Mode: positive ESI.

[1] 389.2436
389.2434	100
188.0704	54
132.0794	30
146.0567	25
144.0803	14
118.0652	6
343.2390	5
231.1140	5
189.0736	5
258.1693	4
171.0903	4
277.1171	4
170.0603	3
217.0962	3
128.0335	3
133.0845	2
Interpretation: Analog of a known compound (CC(C)C(NC(Cc1c[nH]c2ccccc12)C(=O)O)C(=O)O); mass difference +84.0939, +C6H12. So [M+H]+ of C22H32N2O4. The link is tentative. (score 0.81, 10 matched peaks). Elutes at 3.1 min.
Peaks: 118.0652: C8H8N+ | 132.0794: C9H10N+ | 144.0803: C10H10N+ | 170.0603: C11H8NO+ | 188.0704: C11H10NO2+ | 258.1693: C13H24NO4+ loss of C9H9N | 343.2390: C21H31N2O2+ loss of CH2O2 | 389.2434: C22H33N2O4+ precursor

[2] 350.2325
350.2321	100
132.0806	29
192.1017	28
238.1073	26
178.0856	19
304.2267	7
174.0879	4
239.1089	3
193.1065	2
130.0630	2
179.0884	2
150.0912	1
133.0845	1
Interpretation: C20H32NO4+; most likely C20H31NO4 as [M+H]+. No structure assigned. Likely class: Carboxylic acids and derivatives. Elutes at 3.1 min.
Peaks: 132.0806: C9H10N+ | 150.0912: C9H12NO+ | 178.0856: C10H12NO2+ loss of C10H20O2 | 192.1017: C11H14NO2+ loss of C9H18O2 | 238.1073: C12H16NO4+ loss of C8H16 | 304.2267: C19H30NO2+ loss of CH2O2 | 350.2321: C20H32NO4+ precursor
Ranked candidates for C20H31NO4 [M+H]+: CCCCC(CC)COC(=O)CCNC(Cc1ccccc1)C(=O)O (in silico): 0.16 | not listed: 0.84

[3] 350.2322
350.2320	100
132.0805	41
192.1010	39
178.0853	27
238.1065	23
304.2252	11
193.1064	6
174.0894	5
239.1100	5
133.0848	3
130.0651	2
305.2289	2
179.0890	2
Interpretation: C20H32NO4+; most likely C20H31NO4 as [M+H]+. No structure assigned. Likely class: Carboxylic acids and derivatives. Elutes at 3.1 min.
Peaks: 130.0651: C9H8N+ | 132.0805: C9H10N+ | 174.0894: C11H12NO+ loss of C9H20O3 | 178.0853: C10H12NO2+ loss of C10H20O2 | 192.1010: C11H14NO2+ loss of C9H18O2 | 238.1065: C12H16NO4+ loss of C8H16 | 304.2252: C19H30NO2+ loss of CH2O2 | 350.2320: C20H32NO4+ precursor
Ranked candidates for C20H31NO4 [M+H]+: CCCCC(CC)COC(=O)CCNC(Cc1ccccc1)C(=O)O (in silico): 0.16 | not listed: 0.84

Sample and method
Source: Mus musculus
Acquired on: maXis
Sample: health: autism spectrum disorder model
Study: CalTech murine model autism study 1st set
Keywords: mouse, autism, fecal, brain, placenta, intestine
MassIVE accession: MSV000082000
